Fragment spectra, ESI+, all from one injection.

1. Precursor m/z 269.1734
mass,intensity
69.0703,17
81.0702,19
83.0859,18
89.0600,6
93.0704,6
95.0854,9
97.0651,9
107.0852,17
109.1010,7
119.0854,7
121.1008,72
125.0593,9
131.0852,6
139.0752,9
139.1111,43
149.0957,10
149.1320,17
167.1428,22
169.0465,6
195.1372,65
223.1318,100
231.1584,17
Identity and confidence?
Composition C15H25O4+; not identified further. (p = 0.99). Observed at 1560 s.
Ranked candidates for C15H24O4 [M+H]+: C#CCOC(=O)CCCCCCCCC(=O)OCC (in silico), p=0.17; something else, p=0.83
Peaks: 231.1584: C12H23O4+; 223.1318: C13H19O3+; 195.1372: C12H19O2+; 167.1428: C11H19O+; 149.1320: C11H17+; 149.0957: C10H13O+; 139.1111: C9H15O+; 139.0752: C8H11O2+; 131.0852: C10H11+; 125.0593: C7H9O2+; 121.1008: C9H13+; 119.0854: C9H11+; 109.1010: C8H13+; 107.0852: C8H11+; 97.0651: C6H9O+; 95.0854: C7H11+; 93.0704: C7H9+; 83.0859: C6H11+; 81.0702: C6H9+; 69.0703: C5H9+

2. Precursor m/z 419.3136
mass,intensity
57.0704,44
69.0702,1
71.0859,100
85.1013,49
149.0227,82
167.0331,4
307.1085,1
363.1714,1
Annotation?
Formula C26H42O4 ([M+H]+), rings plus double bonds: 6. No structure assigned. Observed at 1528 s.
Peaks: 167.0331: C8H7O4+; 149.0227: C8H5O3+; 85.1013: C6H13+; 71.0859: C5H11+; 57.0704: C4H9+

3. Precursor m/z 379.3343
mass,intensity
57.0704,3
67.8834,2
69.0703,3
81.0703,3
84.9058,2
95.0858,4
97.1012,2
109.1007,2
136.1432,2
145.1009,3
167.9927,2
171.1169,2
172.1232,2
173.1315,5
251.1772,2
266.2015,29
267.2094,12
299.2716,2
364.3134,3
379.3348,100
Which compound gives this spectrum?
Best ion formula, uncertain: C28H43+. Class: Steroids and steroid derivatives. (p = 0.73). Observed at 1549 s.
Peaks: 379.3348: C28H43+ (precursor); 299.2716: C22H35+; 267.2094: C20H27+; 266.2015: C20H26+•; 173.1315: C13H17+; 171.1169: C13H15+; 145.1009: C11H13+; 109.1007: C8H13+; 97.1012: C7H13+; 95.0858: C7H11+; 81.0703: C6H9+; 69.0703: C5H9+; 57.0704: C4H9+

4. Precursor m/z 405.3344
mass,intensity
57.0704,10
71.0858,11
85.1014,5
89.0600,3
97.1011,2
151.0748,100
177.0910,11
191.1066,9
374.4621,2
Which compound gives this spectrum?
Best ion formula, uncertain: C26H45O3+. (p = 0.88). Observed at 1610 s.
Peaks: 191.1066: C12H15O2+; 177.0910: C11H13O2+; 151.0748: C9H11O2+; 85.1014: C6H13+; 71.0858: C5H11+; 57.0704: C4H9+

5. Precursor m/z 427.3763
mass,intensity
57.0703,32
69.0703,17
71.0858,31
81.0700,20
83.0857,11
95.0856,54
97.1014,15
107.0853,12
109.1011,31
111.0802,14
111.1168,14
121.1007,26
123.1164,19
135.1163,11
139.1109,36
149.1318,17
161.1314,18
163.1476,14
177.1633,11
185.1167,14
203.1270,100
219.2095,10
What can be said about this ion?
Likely formula C26H50O4 ([M+H]+, ion C26H51O4+). (p = 0.99). Observed at 1545 s.
Peaks: 219.2095: C16H27+; 203.1270: C10H19O4+; 185.1167: C10H17O3+; 177.1633: C13H21+; 163.1476: C12H19+; 161.1314: C12H17+; 149.1318: C11H17+; 139.1109: C9H15O+; 135.1163: C10H15+; 123.1164: C9H15+; 121.1007: C9H13+; 111.1168: C8H15+; 111.0802: C7H11O+; 109.1011: C8H13+; 107.0853: C8H11+; 97.1014: C7H13+; 95.0856: C7H11+; 83.0857: C6H11+; 81.0700: C6H9+; 71.0858: C5H11+; 69.0703: C5H9+; 57.0703: C4H9+

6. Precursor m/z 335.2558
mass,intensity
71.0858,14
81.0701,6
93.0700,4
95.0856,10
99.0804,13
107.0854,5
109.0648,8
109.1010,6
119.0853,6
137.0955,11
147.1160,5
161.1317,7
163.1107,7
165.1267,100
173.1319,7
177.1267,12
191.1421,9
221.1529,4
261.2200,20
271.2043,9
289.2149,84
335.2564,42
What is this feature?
Composition C21H35O3+; not identified further. (p = 0.98). Observed at 1566 s.
Peaks: 335.2564: C21H35O3+ (precursor); 289.2149: C19H29O2+; 271.2043: C19H27O+; 261.2200: C18H29O+; 221.1529: C14H21O2+; 191.1421: C13H19O+; 177.1267: C12H17O+; 173.1319: C13H17+; 165.1267: C11H17O+; 163.1107: C11H15O+; 161.1317: C12H17+; 147.1160: C11H15+; 137.0955: C9H13O+; 119.0853: C9H11+; 109.1010: C8H13+; 109.0648: C7H9O+; 107.0854: C8H11+; 99.0804: C6H11O+; 95.0856: C7H11+; 93.0700: C7H9+; 81.0701: C6H9+; 71.0858: C5H11+

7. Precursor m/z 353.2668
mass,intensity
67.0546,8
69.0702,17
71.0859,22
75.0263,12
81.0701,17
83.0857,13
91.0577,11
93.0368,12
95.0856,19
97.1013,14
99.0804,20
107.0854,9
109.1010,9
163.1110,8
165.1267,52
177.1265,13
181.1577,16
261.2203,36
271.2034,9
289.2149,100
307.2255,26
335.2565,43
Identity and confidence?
Likely formula C21H36O4 ([M+H]+, ion C21H37O4+). (p = 0.74). Observed at 1566 s.
Peaks: 335.2565: C21H35O3+; 307.2255: C19H31O3+; 289.2149: C19H29O2+; 261.2203: C18H29O+; 181.1577: C12H21O+; 177.1265: C12H17O+; 165.1267: C11H17O+; 163.1110: C11H15O+; 109.1010: C8H13+; 107.0854: C8H11+; 99.0804: C6H11O+; 97.1013: C7H13+; 95.0856: C7H11+; 83.0857: C6H11+; 81.0701: C6H9+; 71.0859: C5H11+; 69.0702: C5H9+; 67.0546: C5H7+

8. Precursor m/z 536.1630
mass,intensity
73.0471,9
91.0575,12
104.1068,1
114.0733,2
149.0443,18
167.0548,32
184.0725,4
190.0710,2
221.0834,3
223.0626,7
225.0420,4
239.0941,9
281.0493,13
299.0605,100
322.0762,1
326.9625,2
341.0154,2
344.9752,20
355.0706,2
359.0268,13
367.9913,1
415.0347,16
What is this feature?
Unknown. Observed at 1560 s.

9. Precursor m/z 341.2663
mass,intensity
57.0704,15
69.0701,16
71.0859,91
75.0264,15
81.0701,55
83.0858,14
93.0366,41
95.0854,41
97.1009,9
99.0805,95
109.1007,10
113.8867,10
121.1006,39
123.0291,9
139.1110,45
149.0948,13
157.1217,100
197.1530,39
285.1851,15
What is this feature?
Composition C20H37O4+; not identified further. (p = 0.91). Observed at 1566 s.
Peaks: 197.1530: C12H21O2+; 157.1217: C9H17O2+; 139.1110: C9H15O+; 121.1006: C9H13+; 109.1007: C8H13+; 99.0805: C6H11O+; 97.1009: C7H13+; 95.0854: C7H11+; 83.0858: C6H11+; 81.0701: C6H9+; 71.0859: C5H11+; 69.0701: C5H9+; 57.0704: C4H9+

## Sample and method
Species: Pseudovibrio ascidiaceicola
Instrument: Q Exactive Plus
Preparation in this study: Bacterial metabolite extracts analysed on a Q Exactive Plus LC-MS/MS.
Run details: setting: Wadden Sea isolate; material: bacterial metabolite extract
Data set: microbeMASST submission MPI Bremen
Keywords: Bacteria, Metabolite extract
